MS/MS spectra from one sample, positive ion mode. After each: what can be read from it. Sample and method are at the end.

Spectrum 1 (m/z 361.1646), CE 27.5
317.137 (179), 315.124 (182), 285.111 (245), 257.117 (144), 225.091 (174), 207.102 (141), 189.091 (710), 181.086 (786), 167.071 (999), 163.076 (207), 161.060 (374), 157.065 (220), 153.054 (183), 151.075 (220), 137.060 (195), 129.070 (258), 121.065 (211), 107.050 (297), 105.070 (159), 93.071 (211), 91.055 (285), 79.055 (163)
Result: Ion formula C20H25O6+; adduct and structure open.
Peaks: 79.055 C6H7+ | 91.055 C7H7+ | 93.071 C7H9+ | 105.070 C8H9+ | 107.050 C7H7O+ | 121.065 C8H9O+ | 129.070 C10H9+ | 137.060 C8H9O2+ | 151.075 C9H11O2+ | 153.054 C8H9O3+ | 157.065 C11H9O+ | 161.060 C10H9O2+ | 163.076 C10H11O2+ | 167.071 C9H11O3+ | 181.086 C10H13O3+ | 189.091 C12H13O2+ | 207.102 C12H15O3+ | 225.091 C15H13O2+ | 257.117 C16H17O3+ | 315.124 C18H19O5+ loss of C2H6O

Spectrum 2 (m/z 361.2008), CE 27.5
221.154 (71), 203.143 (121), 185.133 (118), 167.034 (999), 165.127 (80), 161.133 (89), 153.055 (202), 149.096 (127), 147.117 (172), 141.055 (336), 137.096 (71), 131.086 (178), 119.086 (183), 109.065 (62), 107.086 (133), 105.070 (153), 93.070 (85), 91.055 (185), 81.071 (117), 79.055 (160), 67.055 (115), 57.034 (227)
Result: Ion formula C21H29O5+; adduct and structure open.
Peaks: 57.034 C3H5O+ | 67.055 C5H7+ | 79.055 C6H7+ | 81.071 C6H9+ | 91.055 C7H7+ | 93.070 C7H9+ | 105.070 C8H9+ | 107.086 C8H11+ | 109.065 C7H9O+ | 119.086 C9H11+ | 131.086 C10H11+ | 137.096 C9H13O+ | 141.055 C7H9O3+ | 147.117 C11H15+ | 149.096 C10H13O+ | 153.055 C8H9O3+ | 161.133 C12H17+ | 165.127 C11H17O+ | 167.034 C8H7O4+ | 185.133 C14H17+ | 203.143 C14H19O+ | 221.154 C14H21O2+

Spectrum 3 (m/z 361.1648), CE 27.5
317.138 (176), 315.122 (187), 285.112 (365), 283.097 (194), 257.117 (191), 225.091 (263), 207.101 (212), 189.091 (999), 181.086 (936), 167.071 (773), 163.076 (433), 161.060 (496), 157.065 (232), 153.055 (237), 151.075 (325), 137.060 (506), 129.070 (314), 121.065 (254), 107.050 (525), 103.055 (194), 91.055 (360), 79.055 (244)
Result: Ion formula C20H25O6+; adduct and structure open.
Peaks: 79.055 C6H7+ | 91.055 C7H7+ | 103.055 C8H7+ | 107.050 C7H7O+ | 121.065 C8H9O+ | 129.070 C10H9+ | 137.060 C8H9O2+ | 151.075 C9H11O2+ | 153.055 C8H9O3+ | 157.065 C11H9O+ | 161.060 C10H9O2+ | 163.076 C10H11O2+ | 167.071 C9H11O3+ | 181.086 C10H13O3+ | 189.091 C12H13O2+ | 225.091 C15H13O2+ | 257.117 C16H17O3+ | 283.097 C17H15O4+ loss of C3H10O2 | 285.112 C17H17O4+ loss of C3H8O2

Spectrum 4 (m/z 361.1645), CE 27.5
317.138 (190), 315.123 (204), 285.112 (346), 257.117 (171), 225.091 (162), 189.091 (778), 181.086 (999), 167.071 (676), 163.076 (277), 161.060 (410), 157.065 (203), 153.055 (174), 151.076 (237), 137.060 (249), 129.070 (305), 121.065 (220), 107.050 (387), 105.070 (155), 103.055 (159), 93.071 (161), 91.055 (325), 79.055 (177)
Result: Ion formula C20H25O6+; adduct and structure open.
Peaks: 79.055 C6H7+ | 91.055 C7H7+ | 93.071 C7H9+ | 103.055 C8H7+ | 105.070 C8H9+ | 107.050 C7H7O+ | 121.065 C8H9O+ | 129.070 C10H9+ | 137.060 C8H9O2+ | 151.076 C9H11O2+ | 153.055 C8H9O3+ | 157.065 C11H9O+ | 161.060 C10H9O2+ | 163.076 C10H11O2+ | 167.071 C9H11O3+ | 181.086 C10H13O3+ | 189.091 C12H13O2+ | 225.091 C15H13O2+ | 257.117 C16H17O3+ | 285.112 C17H17O4+ loss of C3H8O2 | 315.123 C18H19O5+ loss of C2H6O | 317.138 C18H21O5+ loss of C2H4O

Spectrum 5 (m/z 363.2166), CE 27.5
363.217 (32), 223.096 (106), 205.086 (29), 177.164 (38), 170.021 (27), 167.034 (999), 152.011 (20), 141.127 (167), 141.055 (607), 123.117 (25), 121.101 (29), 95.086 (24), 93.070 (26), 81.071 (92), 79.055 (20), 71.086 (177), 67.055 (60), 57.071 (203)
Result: Ion formula C21H31O5+; adduct and structure open.
Peaks: 57.071 C4H9+ | 67.055 C5H7+ | 71.086 C5H11+ | 81.071 C6H9+ | 141.055 C7H9O3+ | 141.127 C9H17O+ | 167.034 C8H7O4+ | 223.096 C12H15O4+ | 363.217 C21H31O5+ (precursor)

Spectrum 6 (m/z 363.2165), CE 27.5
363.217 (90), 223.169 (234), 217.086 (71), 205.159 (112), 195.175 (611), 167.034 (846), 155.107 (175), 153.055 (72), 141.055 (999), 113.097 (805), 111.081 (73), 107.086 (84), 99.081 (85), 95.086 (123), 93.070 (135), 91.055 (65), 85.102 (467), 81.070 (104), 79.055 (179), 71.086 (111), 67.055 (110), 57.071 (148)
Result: Ion formula C21H31O5+; adduct and structure open.
Peaks: 57.071 C4H9+ | 67.055 C5H7+ | 71.086 C5H11+ | 79.055 C6H7+ | 81.070 C6H9+ | 85.102 C6H13+ | 91.055 C7H7+ | 93.070 C7H9+ | 95.086 C7H11+ | 99.081 C6H11O+ | 107.086 C8H11+ | 111.081 C7H11O+ | 113.097 C7H13O+ | 141.055 C7H9O3+ | 153.055 C8H9O3+ | 155.107 C9H15O2+ | 167.034 C8H7O4+ | 195.175 C13H23O+ | 205.159 C14H21O+ | 217.086 C13H13O3+ | 223.169 C14H23O2+ | 363.217 C21H31O5+ (precursor)

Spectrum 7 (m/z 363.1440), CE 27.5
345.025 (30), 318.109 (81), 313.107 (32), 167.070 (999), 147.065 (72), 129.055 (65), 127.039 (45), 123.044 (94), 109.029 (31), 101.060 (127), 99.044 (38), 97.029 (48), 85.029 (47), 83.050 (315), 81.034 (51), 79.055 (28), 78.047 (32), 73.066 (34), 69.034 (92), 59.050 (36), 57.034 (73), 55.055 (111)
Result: Likely formula C19H22O7 ([M+H]+, ion C19H23O7+).
Peaks: 55.055 C4H7+ | 57.034 C3H5O+ | 69.034 C4H5O+ | 81.034 C5H5O+ | 83.050 C5H7O+ | 85.029 C4H5O2+ | 97.029 C5H5O2+ | 101.060 C5H9O2+ | 123.044 C7H7O2+ | 127.039 C6H7O3+ | 129.055 C6H9O3+ | 147.065 C6H11O4+ | 167.070 C9H11O3+

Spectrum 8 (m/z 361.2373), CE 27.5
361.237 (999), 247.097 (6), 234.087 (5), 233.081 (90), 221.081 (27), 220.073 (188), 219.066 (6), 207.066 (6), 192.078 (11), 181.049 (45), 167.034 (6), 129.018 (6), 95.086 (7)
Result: Ion formula C22H33O4+; adduct and structure open.
Peaks: 181.049 C9H9O4+ | 220.073 C12H12O4+• | 221.081 C12H13O4+ | 233.081 C13H13O4+ | 361.237 C22H33O4+ (precursor)

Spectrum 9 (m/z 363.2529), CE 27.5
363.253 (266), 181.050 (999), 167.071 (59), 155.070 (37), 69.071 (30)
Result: Ion formula C22H35O4+; adduct and structure open.
Peaks: 167.071 C9H11O3+ | 181.050 C9H9O4+ | 363.253 C22H35O4+ (precursor)

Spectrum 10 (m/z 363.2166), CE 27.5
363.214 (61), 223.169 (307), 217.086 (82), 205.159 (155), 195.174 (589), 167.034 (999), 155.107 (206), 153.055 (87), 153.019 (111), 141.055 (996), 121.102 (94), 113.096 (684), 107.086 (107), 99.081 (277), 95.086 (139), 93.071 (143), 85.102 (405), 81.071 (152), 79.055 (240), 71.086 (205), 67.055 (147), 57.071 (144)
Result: Ion formula C21H31O5+; adduct and structure open.
Peaks: 57.071 C4H9+ | 67.055 C5H7+ | 71.086 C5H11+ | 79.055 C6H7+ | 81.071 C6H9+ | 85.102 C6H13+ | 93.071 C7H9+ | 95.086 C7H11+ | 99.081 C6H11O+ | 107.086 C8H11+ | 113.096 C7H13O+ | 121.102 C9H13+ | 141.055 C7H9O3+ | 153.019 C7H5O4+ | 153.055 C8H9O3+ | 155.107 C9H15O2+ | 167.034 C8H7O4+ | 195.174 C13H23O+ | 205.159 C14H21O+ | 217.086 C13H13O3+ | 223.169 C14H23O2+ | 363.214 C21H31O5+ (precursor)

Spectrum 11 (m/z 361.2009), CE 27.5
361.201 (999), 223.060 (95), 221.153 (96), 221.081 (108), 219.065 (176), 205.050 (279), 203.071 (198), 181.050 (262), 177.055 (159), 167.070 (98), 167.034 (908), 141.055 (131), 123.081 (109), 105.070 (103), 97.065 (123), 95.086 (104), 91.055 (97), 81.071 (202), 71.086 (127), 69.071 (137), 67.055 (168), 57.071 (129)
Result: Ion formula C21H29O5+; adduct and structure open.
Peaks: 57.071 C4H9+ | 67.055 C5H7+ | 69.071 C5H9+ | 71.086 C5H11+ | 81.071 C6H9+ | 91.055 C7H7+ | 95.086 C7H11+ | 97.065 C6H9O+ | 105.070 C8H9+ | 123.081 C8H11O+ | 141.055 C7H9O3+ | 167.034 C8H7O4+ | 167.070 C9H11O3+ | 177.055 C10H9O3+ | 181.050 C9H9O4+ | 203.071 C12H11O3+ | 205.050 C11H9O4+ | 219.065 C12H11O4+ | 221.081 C12H13O4+ | 221.153 C14H21O2+ | 223.060 C11H11O5+ | 361.201 C21H29O5+ (precursor)

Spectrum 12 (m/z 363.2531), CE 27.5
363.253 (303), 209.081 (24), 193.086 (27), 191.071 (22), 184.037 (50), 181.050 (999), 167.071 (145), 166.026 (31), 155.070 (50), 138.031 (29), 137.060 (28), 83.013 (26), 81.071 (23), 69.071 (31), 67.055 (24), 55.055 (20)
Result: Ion formula C22H35O4+; adduct and structure open.
Peaks: 155.070 C8H11O3+ | 167.071 C9H11O3+ | 181.050 C9H9O4+ | 363.253 C22H35O4+ (precursor)

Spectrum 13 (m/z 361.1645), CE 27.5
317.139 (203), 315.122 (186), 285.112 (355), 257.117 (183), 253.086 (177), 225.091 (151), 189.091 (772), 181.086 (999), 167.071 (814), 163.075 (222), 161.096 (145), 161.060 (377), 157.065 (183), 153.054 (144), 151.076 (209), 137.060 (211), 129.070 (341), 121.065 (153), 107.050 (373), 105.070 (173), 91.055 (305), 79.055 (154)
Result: Ion formula C20H25O6+; adduct and structure open.
Peaks: 79.055 C6H7+ | 91.055 C7H7+ | 105.070 C8H9+ | 107.050 C7H7O+ | 121.065 C8H9O+ | 129.070 C10H9+ | 137.060 C8H9O2+ | 151.076 C9H11O2+ | 153.054 C8H9O3+ | 157.065 C11H9O+ | 161.060 C10H9O2+ | 161.096 C11H13O+ | 163.075 C10H11O2+ | 167.071 C9H11O3+ | 181.086 C10H13O3+ | 189.091 C12H13O2+ | 225.091 C15H13O2+ | 257.117 C16H17O3+ | 285.112 C17H17O4+ loss of C3H8O2 | 315.122 C18H19O5+ loss of C2H6O | 317.139 C18H21O5+ loss of C2H4O

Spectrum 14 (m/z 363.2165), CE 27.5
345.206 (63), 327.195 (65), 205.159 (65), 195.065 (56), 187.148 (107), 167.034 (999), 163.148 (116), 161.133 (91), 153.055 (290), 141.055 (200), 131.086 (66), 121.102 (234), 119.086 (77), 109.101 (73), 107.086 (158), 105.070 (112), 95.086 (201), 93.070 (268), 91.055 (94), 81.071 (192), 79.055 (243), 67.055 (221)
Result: Likely formula C21H30O5 ([M+H]+, ion C21H31O5+).
Peaks: 67.055 C5H7+ | 79.055 C6H7+ | 81.071 C6H9+ | 91.055 C7H7+ | 93.070 C7H9+ | 95.086 C7H11+ | 105.070 C8H9+ | 107.086 C8H11+ | 109.101 C8H13+ | 119.086 C9H11+ | 121.102 C9H13+ | 131.086 C10H11+ | 141.055 C7H9O3+ | 153.055 C8H9O3+ | 161.133 C12H17+ | 163.148 C12H19+ | 167.034 C8H7O4+ | 187.148 C14H19+ | 195.065 C10H11O4+ | 205.159 C14H21O+ | 327.195 C21H27O3+ loss of 2 H2O

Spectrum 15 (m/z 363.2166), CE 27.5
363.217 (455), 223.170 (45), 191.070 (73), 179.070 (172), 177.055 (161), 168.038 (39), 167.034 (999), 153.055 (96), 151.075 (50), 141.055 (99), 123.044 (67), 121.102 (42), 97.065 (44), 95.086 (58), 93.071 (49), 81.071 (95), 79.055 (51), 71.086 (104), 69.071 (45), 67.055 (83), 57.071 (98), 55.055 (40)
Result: Ion formula C21H31O5+; adduct and structure open.
Peaks: 55.055 C4H7+ | 57.071 C4H9+ | 67.055 C5H7+ | 69.071 C5H9+ | 71.086 C5H11+ | 79.055 C6H7+ | 81.071 C6H9+ | 93.071 C7H9+ | 95.086 C7H11+ | 97.065 C6H9O+ | 121.102 C9H13+ | 123.044 C7H7O2+ | 141.055 C7H9O3+ | 151.075 C9H11O2+ | 153.055 C8H9O3+ | 167.034 C8H7O4+ | 177.055 C10H9O3+ | 179.070 C10H11O3+ | 191.070 C11H11O3+ | 223.170 C14H23O2+ | 363.217 C21H31O5+ (precursor)

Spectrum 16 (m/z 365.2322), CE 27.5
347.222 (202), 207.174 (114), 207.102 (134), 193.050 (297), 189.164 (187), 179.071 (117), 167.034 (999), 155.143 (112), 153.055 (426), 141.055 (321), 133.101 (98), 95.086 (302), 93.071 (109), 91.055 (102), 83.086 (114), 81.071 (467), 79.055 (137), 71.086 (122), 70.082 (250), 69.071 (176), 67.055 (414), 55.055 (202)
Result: Ion formula C21H33O5+; adduct and structure open.
Peaks: 55.055 C4H7+ | 67.055 C5H7+ | 69.071 C5H9+ | 79.055 C6H7+ | 81.071 C6H9+ | 83.086 C6H11+ | 91.055 C7H7+ | 93.071 C7H9+ | 95.086 C7H11+ | 133.101 C10H13+ | 141.055 C7H9O3+ | 153.055 C8H9O3+ | 155.143 C10H19O+ | 167.034 C8H7O4+ | 179.071 C10H11O3+ | 189.164 C14H21+ | 193.050 C10H9O4+ | 207.102 C12H15O3+ | 207.174 C14H23O+ | 347.222 C21H31O4+ loss of H2O

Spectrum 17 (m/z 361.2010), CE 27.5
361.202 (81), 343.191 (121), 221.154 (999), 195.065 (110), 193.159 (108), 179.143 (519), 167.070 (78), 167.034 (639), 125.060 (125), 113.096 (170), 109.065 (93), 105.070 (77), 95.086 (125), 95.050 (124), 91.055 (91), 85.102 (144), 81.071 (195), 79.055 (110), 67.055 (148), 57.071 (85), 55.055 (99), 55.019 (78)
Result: Ion formula C21H29O5+; adduct and structure open.
Peaks: 55.019 C3H3O+ | 55.055 C4H7+ | 57.071 C4H9+ | 67.055 C5H7+ | 79.055 C6H7+ | 81.071 C6H9+ | 85.102 C6H13+ | 91.055 C7H7+ | 95.050 C6H7O+ | 95.086 C7H11+ | 105.070 C8H9+ | 109.065 C7H9O+ | 113.096 C7H13O+ | 125.060 C7H9O2+ | 167.034 C8H7O4+ | 167.070 C9H11O3+ | 179.143 C12H19O+ | 193.159 C13H21O+ | 195.065 C10H11O4+ | 221.154 C14H21O2+ | 343.191 C21H27O4+ loss of H2O | 361.202 C21H29O5+ (precursor)

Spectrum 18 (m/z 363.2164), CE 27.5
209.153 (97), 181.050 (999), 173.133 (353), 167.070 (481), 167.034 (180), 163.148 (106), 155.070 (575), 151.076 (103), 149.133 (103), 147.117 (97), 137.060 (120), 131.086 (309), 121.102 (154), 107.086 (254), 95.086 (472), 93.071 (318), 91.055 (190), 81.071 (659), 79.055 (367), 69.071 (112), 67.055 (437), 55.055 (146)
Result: Likely formula C21H30O5 ([M+H]+, ion C21H31O5+).
Peaks: 55.055 C4H7+ | 67.055 C5H7+ | 69.071 C5H9+ | 79.055 C6H7+ | 81.071 C6H9+ | 91.055 C7H7+ | 93.071 C7H9+ | 95.086 C7H11+ | 107.086 C8H11+ | 121.102 C9H13+ | 131.086 C10H11+ | 137.060 C8H9O2+ | 147.117 C11H15+ | 149.133 C11H17+ | 151.076 C9H11O2+ | 155.070 C8H11O3+ | 163.148 C12H19+ | 167.034 C8H7O4+ | 167.070 C9H11O3+ | 173.133 C13H17+ | 181.050 C9H9O4+ | 209.153 C13H21O2+

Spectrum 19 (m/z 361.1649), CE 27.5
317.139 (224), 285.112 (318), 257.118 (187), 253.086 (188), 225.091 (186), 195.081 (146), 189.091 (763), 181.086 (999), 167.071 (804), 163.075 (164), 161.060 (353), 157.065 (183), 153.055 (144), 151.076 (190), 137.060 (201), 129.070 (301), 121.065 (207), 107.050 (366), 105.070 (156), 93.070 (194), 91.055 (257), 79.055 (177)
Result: Ion formula C20H25O6+; adduct and structure open.
Peaks: 79.055 C6H7+ | 91.055 C7H7+ | 93.070 C7H9+ | 105.070 C8H9+ | 107.050 C7H7O+ | 121.065 C8H9O+ | 129.070 C10H9+ | 137.060 C8H9O2+ | 151.076 C9H11O2+ | 153.055 C8H9O3+ | 157.065 C11H9O+ | 161.060 C10H9O2+ | 163.075 C10H11O2+ | 167.071 C9H11O3+ | 181.086 C10H13O3+ | 189.091 C12H13O2+ | 195.081 C14H11O+ | 225.091 C15H13O2+ | 257.118 C16H17O3+ | 285.112 C17H17O4+ loss of C3H8O2 | 317.139 C18H21O5+ loss of C2H4O

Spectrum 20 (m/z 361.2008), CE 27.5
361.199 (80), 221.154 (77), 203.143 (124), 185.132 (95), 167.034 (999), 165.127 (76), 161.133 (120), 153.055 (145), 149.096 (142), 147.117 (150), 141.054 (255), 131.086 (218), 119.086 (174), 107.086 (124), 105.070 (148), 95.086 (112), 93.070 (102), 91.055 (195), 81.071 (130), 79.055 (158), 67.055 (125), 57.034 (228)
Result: Ion formula C21H29O5+; adduct and structure open.
Peaks: 57.034 C3H5O+ | 67.055 C5H7+ | 79.055 C6H7+ | 81.071 C6H9+ | 91.055 C7H7+ | 93.070 C7H9+ | 95.086 C7H11+ | 105.070 C8H9+ | 107.086 C8H11+ | 119.086 C9H11+ | 131.086 C10H11+ | 141.054 C7H9O3+ | 147.117 C11H15+ | 149.096 C10H13O+ | 153.055 C8H9O3+ | 161.133 C12H17+ | 165.127 C11H17O+ | 167.034 C8H7O4+ | 185.132 C14H17+ | 203.143 C14H19O+ | 221.154 C14H21O2+ | 361.199 C21H29O5+ (precursor)

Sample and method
Organism listed for the study: Syzygium hancei
MS platform: Q Exactive
Dataset: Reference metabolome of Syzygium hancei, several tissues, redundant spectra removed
